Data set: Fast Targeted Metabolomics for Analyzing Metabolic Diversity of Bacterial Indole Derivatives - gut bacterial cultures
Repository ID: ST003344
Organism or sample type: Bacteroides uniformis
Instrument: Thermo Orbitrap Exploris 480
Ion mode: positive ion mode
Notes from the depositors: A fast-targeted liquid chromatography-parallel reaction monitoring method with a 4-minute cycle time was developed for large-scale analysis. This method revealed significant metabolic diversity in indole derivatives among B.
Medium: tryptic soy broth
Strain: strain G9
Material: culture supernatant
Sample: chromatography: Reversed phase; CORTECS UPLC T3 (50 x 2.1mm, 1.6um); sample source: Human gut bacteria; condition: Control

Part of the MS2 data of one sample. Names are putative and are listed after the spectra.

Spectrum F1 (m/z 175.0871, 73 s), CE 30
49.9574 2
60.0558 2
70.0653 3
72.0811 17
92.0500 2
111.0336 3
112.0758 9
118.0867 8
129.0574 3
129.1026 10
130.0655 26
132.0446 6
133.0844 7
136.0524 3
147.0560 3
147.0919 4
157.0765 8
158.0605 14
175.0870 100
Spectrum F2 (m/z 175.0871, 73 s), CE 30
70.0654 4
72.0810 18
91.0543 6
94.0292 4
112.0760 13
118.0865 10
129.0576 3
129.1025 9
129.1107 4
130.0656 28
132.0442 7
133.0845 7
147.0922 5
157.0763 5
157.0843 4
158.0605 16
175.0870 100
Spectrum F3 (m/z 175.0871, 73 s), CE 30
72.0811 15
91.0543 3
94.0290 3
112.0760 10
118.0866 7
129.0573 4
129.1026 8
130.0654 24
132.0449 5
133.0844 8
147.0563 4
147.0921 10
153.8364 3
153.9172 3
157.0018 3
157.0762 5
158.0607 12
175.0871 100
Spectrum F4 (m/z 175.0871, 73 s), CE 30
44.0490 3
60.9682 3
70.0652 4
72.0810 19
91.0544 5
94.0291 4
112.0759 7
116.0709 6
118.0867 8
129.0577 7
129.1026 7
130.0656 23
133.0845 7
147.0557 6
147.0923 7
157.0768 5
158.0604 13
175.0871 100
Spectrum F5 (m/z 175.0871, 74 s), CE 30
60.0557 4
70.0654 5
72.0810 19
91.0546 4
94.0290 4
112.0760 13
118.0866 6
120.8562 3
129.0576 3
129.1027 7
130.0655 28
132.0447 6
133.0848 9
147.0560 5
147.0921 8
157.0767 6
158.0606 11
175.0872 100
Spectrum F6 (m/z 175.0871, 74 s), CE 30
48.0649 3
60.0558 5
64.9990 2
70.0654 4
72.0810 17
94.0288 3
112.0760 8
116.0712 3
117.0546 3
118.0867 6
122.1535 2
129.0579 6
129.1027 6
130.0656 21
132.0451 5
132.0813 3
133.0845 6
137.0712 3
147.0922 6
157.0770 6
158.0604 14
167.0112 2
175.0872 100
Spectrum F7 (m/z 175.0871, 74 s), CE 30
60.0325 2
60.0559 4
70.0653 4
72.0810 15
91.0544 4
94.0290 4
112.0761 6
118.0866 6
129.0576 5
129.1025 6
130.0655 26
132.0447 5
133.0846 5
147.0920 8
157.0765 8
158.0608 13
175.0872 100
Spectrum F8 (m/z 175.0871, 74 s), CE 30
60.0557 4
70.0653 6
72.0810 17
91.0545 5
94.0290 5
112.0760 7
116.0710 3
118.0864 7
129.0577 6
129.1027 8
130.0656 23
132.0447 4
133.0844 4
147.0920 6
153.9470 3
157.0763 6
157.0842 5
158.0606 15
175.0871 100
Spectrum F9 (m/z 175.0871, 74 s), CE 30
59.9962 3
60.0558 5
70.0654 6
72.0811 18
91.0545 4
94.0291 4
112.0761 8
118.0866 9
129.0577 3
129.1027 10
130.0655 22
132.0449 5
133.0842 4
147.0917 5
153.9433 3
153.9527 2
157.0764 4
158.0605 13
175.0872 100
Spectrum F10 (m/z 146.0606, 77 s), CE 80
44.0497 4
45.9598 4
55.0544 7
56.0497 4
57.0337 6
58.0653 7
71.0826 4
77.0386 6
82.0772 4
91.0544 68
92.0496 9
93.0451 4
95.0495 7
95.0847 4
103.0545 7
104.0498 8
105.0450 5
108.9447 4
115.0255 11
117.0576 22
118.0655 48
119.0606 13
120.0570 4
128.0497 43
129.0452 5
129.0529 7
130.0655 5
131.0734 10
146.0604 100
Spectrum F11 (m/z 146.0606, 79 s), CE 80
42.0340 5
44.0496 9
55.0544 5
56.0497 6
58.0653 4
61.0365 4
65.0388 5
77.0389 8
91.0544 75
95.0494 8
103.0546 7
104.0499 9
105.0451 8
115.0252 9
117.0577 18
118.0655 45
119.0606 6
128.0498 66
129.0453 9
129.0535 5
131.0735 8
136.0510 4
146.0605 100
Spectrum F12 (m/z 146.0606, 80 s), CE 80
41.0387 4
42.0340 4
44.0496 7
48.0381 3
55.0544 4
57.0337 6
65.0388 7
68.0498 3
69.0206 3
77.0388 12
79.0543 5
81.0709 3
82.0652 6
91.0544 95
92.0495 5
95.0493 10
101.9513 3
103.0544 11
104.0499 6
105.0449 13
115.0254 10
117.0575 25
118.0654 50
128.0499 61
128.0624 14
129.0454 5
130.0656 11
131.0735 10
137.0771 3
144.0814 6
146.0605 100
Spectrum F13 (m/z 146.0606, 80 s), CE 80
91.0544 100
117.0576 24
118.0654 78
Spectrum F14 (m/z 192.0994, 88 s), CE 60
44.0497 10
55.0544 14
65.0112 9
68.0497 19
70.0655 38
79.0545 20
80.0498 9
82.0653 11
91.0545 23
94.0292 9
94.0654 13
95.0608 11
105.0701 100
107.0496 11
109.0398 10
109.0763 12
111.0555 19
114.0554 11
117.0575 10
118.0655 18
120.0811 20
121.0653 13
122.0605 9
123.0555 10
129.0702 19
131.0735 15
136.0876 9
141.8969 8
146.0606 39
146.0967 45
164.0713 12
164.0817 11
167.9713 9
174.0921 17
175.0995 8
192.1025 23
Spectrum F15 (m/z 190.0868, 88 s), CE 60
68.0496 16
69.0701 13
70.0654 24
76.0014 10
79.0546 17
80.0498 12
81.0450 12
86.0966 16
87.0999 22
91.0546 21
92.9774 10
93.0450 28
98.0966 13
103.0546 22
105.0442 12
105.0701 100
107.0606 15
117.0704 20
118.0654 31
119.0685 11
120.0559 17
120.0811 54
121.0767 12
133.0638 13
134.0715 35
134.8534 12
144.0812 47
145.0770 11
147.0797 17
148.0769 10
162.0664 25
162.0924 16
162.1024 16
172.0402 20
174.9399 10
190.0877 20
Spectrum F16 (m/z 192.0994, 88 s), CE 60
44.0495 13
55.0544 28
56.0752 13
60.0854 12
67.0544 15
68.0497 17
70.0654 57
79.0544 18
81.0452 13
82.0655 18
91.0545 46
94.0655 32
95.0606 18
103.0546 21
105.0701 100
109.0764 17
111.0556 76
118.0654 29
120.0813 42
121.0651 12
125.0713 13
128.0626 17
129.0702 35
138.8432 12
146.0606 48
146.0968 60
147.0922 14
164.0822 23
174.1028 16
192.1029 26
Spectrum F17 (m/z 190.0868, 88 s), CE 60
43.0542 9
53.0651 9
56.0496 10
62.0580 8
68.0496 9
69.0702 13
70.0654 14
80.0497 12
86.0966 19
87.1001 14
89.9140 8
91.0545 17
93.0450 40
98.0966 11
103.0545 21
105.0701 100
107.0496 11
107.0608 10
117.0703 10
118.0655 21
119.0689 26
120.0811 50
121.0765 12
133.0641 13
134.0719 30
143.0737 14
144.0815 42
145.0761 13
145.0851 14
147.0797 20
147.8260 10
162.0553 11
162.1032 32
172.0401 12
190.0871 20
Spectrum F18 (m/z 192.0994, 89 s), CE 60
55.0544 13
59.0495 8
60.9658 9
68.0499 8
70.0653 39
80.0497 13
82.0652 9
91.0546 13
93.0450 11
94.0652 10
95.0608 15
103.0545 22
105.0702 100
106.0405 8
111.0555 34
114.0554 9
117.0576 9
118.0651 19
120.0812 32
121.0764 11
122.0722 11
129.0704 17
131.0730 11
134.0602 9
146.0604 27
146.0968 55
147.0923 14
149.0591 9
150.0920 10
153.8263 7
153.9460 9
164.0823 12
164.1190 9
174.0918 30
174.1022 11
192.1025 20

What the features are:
F1 (175.0871): Best ion formula, uncertain: C10H11N2O+.
Fragment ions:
m/z 175.0870 C10H11N2O+ precursor
m/z 158.0605 C10H8NO+ (NH3 lost)
m/z 157.0765 C10H9N2+ (H2O lost)
m/z 147.0919 C9H11N2+ (CO lost)
m/z 147.0560 C8H7N2O+ (C2H4 lost)
m/z 132.0446 C8H6NO+ (C2H5N lost)
m/z 130.0655 C9H8N+ (CH3NO lost)
m/z 129.0574 C9H7N+•
m/z 92.0500 C6H6N+ (C4H5NO lost)
m/z 70.0653 C4H8N+ (C6H3NO lost)
F2 (175.0871): Best ion formula, uncertain: C10H11N2O+. (p = 0.59).
Fragment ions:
m/z 175.0870 C10H11N2O+ precursor
m/z 158.0605 C10H8NO+ (NH3 lost)
m/z 157.0763 C10H9N2+ (H2O lost)
m/z 147.0922 C9H11N2+ (CO lost)
m/z 132.0442 C8H6NO+ (C2H5N lost)
m/z 130.0656 C9H8N+ (CH3NO lost)
m/z 129.0576 C9H7N+•
m/z 94.0292 C5H4NO+ (C5H7N lost)
m/z 91.0543 C7H7+ (C3H4N2O lost)
m/z 70.0654 C4H8N+ (C6H3NO lost)
F3 (175.0871): Best ion formula, uncertain: C10H11N2O+.
Fragment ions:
m/z 175.0871 C10H11N2O+ precursor
m/z 158.0607 C10H8NO+ (NH3 lost)
m/z 157.0762 C10H9N2+ (H2O lost)
m/z 147.0921 C9H11N2+ (CO lost)
m/z 147.0563 C8H7N2O+ (C2H4 lost)
m/z 132.0449 C8H6NO+ (C2H5N lost)
m/z 130.0654 C9H8N+ (CH3NO lost)
m/z 129.0573 C9H7N+•
m/z 94.0290 C5H4NO+ (C5H7N lost)
m/z 91.0543 C7H7+ (C3H4N2O lost)
F4 (175.0871): Best ion formula, uncertain: C10H11N2O+. (p = 0.59).
Fragment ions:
m/z 175.0871 C10H11N2O+ precursor
m/z 158.0604 C10H8NO+ (NH3 lost)
m/z 157.0768 C10H9N2+ (H2O lost)
m/z 147.0923 C9H11N2+ (CO lost)
m/z 147.0557 C8H7N2O+ (C2H4 lost)
m/z 130.0656 C9H8N+ (CH3NO lost)
m/z 129.0577 C9H7N+•
m/z 94.0291 C5H4NO+ (C5H7N lost)
m/z 91.0544 C7H7+ (C3H4N2O lost)
m/z 70.0652 C4H8N+ (C6H3NO lost)
m/z 44.0490 C2H6N+ (C8H5NO lost)
F5 (175.0871): Best ion formula, uncertain: C10H11N2O+.
Fragment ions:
m/z 175.0872 C10H11N2O+ precursor
m/z 158.0606 C10H8NO+ (NH3 lost)
m/z 157.0767 C10H9N2+ (H2O lost)
m/z 147.0921 C9H11N2+ (CO lost)
m/z 147.0560 C8H7N2O+ (C2H4 lost)
m/z 132.0447 C8H6NO+ (C2H5N lost)
m/z 130.0655 C9H8N+ (CH3NO lost)
m/z 129.0576 C9H7N+•
m/z 94.0290 C5H4NO+ (C5H7N lost)
m/z 91.0546 C7H7+ (C3H4N2O lost)
m/z 70.0654 C4H8N+ (C6H3NO lost)
F6 (175.0871): Best ion formula, uncertain: C10H11N2O+.
Ranked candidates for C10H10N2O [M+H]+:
29% indole-3-acetamide, NC(=O)Cc1c[nH]c2ccccc12
71% something else
Fragment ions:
m/z 175.0872 C10H11N2O+ precursor
m/z 158.0604 C10H8NO+ (NH3 lost)
m/z 157.0770 C10H9N2+ (H2O lost)
m/z 147.0922 C9H11N2+ (CO lost)
m/z 137.0712 C7H9N2O+ (C3H2 lost)
m/z 132.0813 C9H10N+ (HNCO lost)
m/z 132.0451 C8H6NO+ (C2H5N lost)
m/z 130.0656 C9H8N+ (CH3NO lost)
m/z 129.0579 C9H7N+•
m/z 94.0288 C5H4NO+ (C5H7N lost)
m/z 70.0654 C4H8N+ (C6H3NO lost)
F7 (175.0871): Best ion formula, uncertain: C10H11N2O+. (p = 0.59).
Fragment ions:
m/z 175.0872 C10H11N2O+ precursor
m/z 158.0608 C10H8NO+ (NH3 lost)
m/z 157.0765 C10H9N2+ (H2O lost)
m/z 147.0920 C9H11N2+ (CO lost)
m/z 132.0447 C8H6NO+ (C2H5N lost)
m/z 130.0655 C9H8N+ (CH3NO lost)
m/z 129.0576 C9H7N+•
m/z 94.0290 C5H4NO+ (C5H7N lost)
m/z 91.0544 C7H7+ (C3H4N2O lost)
m/z 70.0653 C4H8N+ (C6H3NO lost)
F8 (175.0871): Best ion formula, uncertain: C10H11N2O+. (p = 0.59).
Fragment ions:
m/z 175.0871 C10H11N2O+ precursor
m/z 158.0606 C10H8NO+ (NH3 lost)
m/z 157.0763 C10H9N2+ (H2O lost)
m/z 147.0920 C9H11N2+ (CO lost)
m/z 132.0447 C8H6NO+ (C2H5N lost)
m/z 130.0656 C9H8N+ (CH3NO lost)
m/z 129.0577 C9H7N+•
m/z 94.0290 C5H4NO+ (C5H7N lost)
m/z 91.0545 C7H7+ (C3H4N2O lost)
m/z 70.0653 C4H8N+ (C6H3NO lost)
F9 (175.0871): Best ion formula, uncertain: C10H11N2O+. (p = 0.59).
Fragment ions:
m/z 175.0872 C10H11N2O+ precursor
m/z 158.0605 C10H8NO+ (NH3 lost)
m/z 157.0764 C10H9N2+ (H2O lost)
m/z 147.0917 C9H11N2+ (CO lost)
m/z 132.0449 C8H6NO+ (C2H5N lost)
m/z 130.0655 C9H8N+ (CH3NO lost)
m/z 129.0577 C9H7N+•
m/z 94.0291 C5H4NO+ (C5H7N lost)
m/z 91.0545 C7H7+ (C3H4N2O lost)
m/z 70.0654 C4H8N+ (C6H3NO lost)
F10 (146.0606): Best ion formula, uncertain: C9H8NO+. May be an in-source fragment.
Fragment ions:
m/z 146.0604 C9H8NO+ precursor
m/z 128.0497 C9H6N+ (H2O lost)
m/z 118.0655 C8H8N+ (CO lost)
m/z 117.0576 C8H7N+•
m/z 104.0498 C7H6N+ (C2H2O lost)
m/z 103.0545 C8H7+ (HNCO lost)
m/z 92.0496 C6H6N+ (C3H2O lost)
m/z 91.0544 C7H7+ (C2HNO lost)
m/z 77.0386 C6H5+ (C3H3NO lost)
m/z 57.0337 C3H5O+ (C6H3N lost)
F11 (146.0606): Best ion formula, uncertain: C9H8NO+. May be an in-source fragment. (p = 0.79).
Fragment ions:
m/z 146.0605 C9H8NO+ precursor
m/z 128.0498 C9H6N+ (H2O lost)
m/z 118.0655 C8H8N+ (CO lost)
m/z 117.0577 C8H7N+•
m/z 104.0499 C7H6N+ (C2H2O lost)
m/z 103.0546 C8H7+ (HNCO lost)
m/z 91.0544 C7H7+ (C2HNO lost)
m/z 77.0389 C6H5+ (C3H3NO lost)
m/z 65.0388 C5H5+ (C4H3NO lost)
m/z 42.0340 C2H4N+ (C7H4O lost)
F12 (146.0606): Best ion formula, uncertain: C9H8NO+. (p = 0.79).
Fragment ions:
m/z 146.0605 C9H8NO+ precursor
m/z 128.0499 C9H6N+ (H2O lost)
m/z 118.0654 C8H8N+ (CO lost)
m/z 117.0575 C8H7N+•
m/z 104.0499 C7H6N+ (C2H2O lost)
m/z 103.0544 C8H7+ (HNCO lost)
m/z 92.0495 C6H6N+ (C3H2O lost)
m/z 91.0544 C7H7+ (C2HNO lost)
m/z 79.0543 C6H7+ (C3HNO lost)
m/z 77.0388 C6H5+ (C3H3NO lost)
m/z 65.0388 C5H5+ (C4H3NO lost)
m/z 57.0337 C3H5O+ (C6H3N lost)
m/z 42.0340 C2H4N+ (C7H4O lost)
F13 (146.0606): Ion formula C9H8NO+; adduct and structure open. (p = 1.00).
Fragment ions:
m/z 118.0654 C8H8N+ (CO lost)
m/z 117.0576 C8H7N+•
m/z 91.0544 C7H7+ (C2HNO lost)
F14 (192.0994): Ion formula C11H14NO2+; adduct and structure open.
Fragment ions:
m/z 192.1025 C11H14NO2+ precursor
m/z 174.0921 C11H12NO+ (H2O lost)
m/z 164.0713 C9H10NO2+ (C2H4 lost)
m/z 146.0967 C10H12N+ (CH2O2 lost)
m/z 146.0606 C9H8NO+ (C2H6O lost)
m/z 131.0735 C9H9N+•
m/z 129.0702 C10H9+ (CH5NO2 lost)
m/z 122.0605 C7H8NO+ (C4H6O lost)
m/z 121.0653 C8H9O+ (C3H5NO lost)
m/z 120.0811 C8H10N+ (C3H4O2 lost)
m/z 118.0655 C8H8N+ (C3H6O2 lost)
m/z 117.0575 C8H7N+•
m/z 114.0554 C5H8NO2+ (C6H6 lost)
m/z 107.0496 C7H7O+ (C4H7NO lost)
m/z 105.0701 C8H9+ (C3H5NO2 lost)
m/z 94.0654 C6H8N+ (C5H6O2 lost)
m/z 94.0292 C5H4NO+ (C6H10O lost)
m/z 91.0545 C7H7+ (C4H7NO2 lost)
m/z 82.0653 C5H8N+ (C6H6O2 lost)
m/z 80.0498 C5H6N+ (C6H8O2 lost)
m/z 79.0545 C6H7+ (C5H7NO2 lost)
m/z 70.0655 C4H8N+ (C7H6O2 lost)
m/z 68.0497 C4H6N+ (C7H8O2 lost)
m/z 55.0544 C4H7+ (C7H7NO2 lost)
m/z 44.0497 C2H6N+ (C9H8O2 lost)
F15 (190.0868): Ion formula C11H12NO2+; adduct and structure open.
Fragment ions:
m/z 190.0877 C11H12NO2+ precursor
m/z 162.0924 C10H12NO+ (CO lost)
m/z 148.0769 C9H10NO+ (C2H2O lost)
m/z 144.0812 C10H10N+ (CH2O2 lost)
m/z 120.0811 C8H10N+ (C3H2O2 lost)
m/z 118.0654 C8H8N+ (C3H4O2 lost)
m/z 117.0704 C9H9+ (C2H3NO2 lost)
m/z 105.0701 C8H9+ (C3H3NO2 lost)
m/z 103.0546 C8H7+ (C3H5NO2 lost)
m/z 91.0546 C7H7+ (C4H5NO2 lost)
m/z 80.0498 C5H6N+ (C6H6O2 lost)
m/z 79.0546 C6H7+ (C5H5NO2 lost)
m/z 70.0654 C4H8N+ (C7H4O2 lost)
m/z 69.0701 C5H9+ (C6H3NO2 lost)
m/z 68.0496 C4H6N+ (C7H6O2 lost)
F16 (192.0994): Ion formula C11H14NO2+; adduct and structure open.
Fragment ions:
m/z 192.1029 C11H14NO2+ precursor
m/z 146.0968 C10H12N+ (CH2O2 lost)
m/z 146.0606 C9H8NO+ (C2H6O lost)
m/z 129.0702 C10H9+ (CH5NO2 lost)
m/z 128.0626 C10H8+•
m/z 121.0651 C8H9O+ (C3H5NO lost)
m/z 120.0813 C8H10N+ (C3H4O2 lost)
m/z 118.0654 C8H8N+ (C3H6O2 lost)
m/z 105.0701 C8H9+ (C3H5NO2 lost)
m/z 103.0546 C8H7+ (C3H7NO2 lost)
m/z 94.0655 C6H8N+ (C5H6O2 lost)
m/z 91.0545 C7H7+ (C4H7NO2 lost)
m/z 82.0655 C5H8N+ (C6H6O2 lost)
m/z 79.0544 C6H7+ (C5H7NO2 lost)
m/z 70.0654 C4H8N+ (C7H6O2 lost)
m/z 68.0497 C4H6N+ (C7H8O2 lost)
m/z 67.0544 C5H7+ (C6H7NO2 lost)
m/z 55.0544 C4H7+ (C7H7NO2 lost)
m/z 44.0495 C2H6N+ (C9H8O2 lost)
F17 (190.0868): Ion formula C11H12NO2+; adduct and structure open.
Fragment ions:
m/z 190.0871 C11H12NO2+ precursor
m/z 162.0553 C9H8NO2+ (C2H4 lost)
m/z 144.0815 C10H10N+ (CH2O2 lost)
m/z 143.0737 C10H9N+•
m/z 120.0811 C8H10N+ (C3H2O2 lost)
m/z 118.0655 C8H8N+ (C3H4O2 lost)
m/z 117.0703 C9H9+ (C2H3NO2 lost)
m/z 107.0496 C7H7O+ (C4H5NO lost)
m/z 105.0701 C8H9+ (C3H3NO2 lost)
m/z 103.0545 C8H7+ (C3H5NO2 lost)
m/z 91.0545 C7H7+ (C4H5NO2 lost)
m/z 80.0497 C5H6N+ (C6H6O2 lost)
m/z 70.0654 C4H8N+ (C7H4O2 lost)
m/z 69.0702 C5H9+ (C6H3NO2 lost)
m/z 68.0496 C4H6N+ (C7H6O2 lost)
m/z 56.0496 C3H6N+ (C8H6O2 lost)
m/z 43.0542 C3H7+ (C8H5NO2 lost)
F18 (192.0994): Ion formula C11H14NO2+; adduct and structure open. (p = 0.92).
Fragment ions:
m/z 192.1025 C11H14NO2+ precursor
m/z 174.0918 C11H12NO+ (H2O lost)
m/z 150.0920 C9H12NO+ (C2H2O lost)
m/z 149.0591 C9H9O2+ (C2H5N lost)
m/z 146.0968 C10H12N+ (CH2O2 lost)
m/z 146.0604 C9H8NO+ (C2H6O lost)
m/z 134.0602 C8H8NO+ (C3H6O lost)
m/z 131.0730 C9H9N+•
m/z 129.0704 C10H9+ (CH5NO2 lost)
m/z 122.0722 C8H10O+•
m/z 120.0812 C8H10N+ (C3H4O2 lost)
m/z 118.0651 C8H8N+ (C3H6O2 lost)
m/z 114.0554 C5H8NO2+ (C6H6 lost)
m/z 105.0702 C8H9+ (C3H5NO2 lost)
m/z 103.0545 C8H7+ (C3H7NO2 lost)
m/z 94.0652 C6H8N+ (C5H6O2 lost)
m/z 91.0546 C7H7+ (C4H7NO2 lost)
m/z 82.0652 C5H8N+ (C6H6O2 lost)
m/z 80.0497 C5H6N+ (C6H8O2 lost)
m/z 70.0653 C4H8N+ (C7H6O2 lost)
m/z 68.0499 C4H6N+ (C7H8O2 lost)
m/z 59.0495 C3H7O+ (C8H7NO lost)
m/z 55.0544 C4H7+ (C7H7NO2 lost)
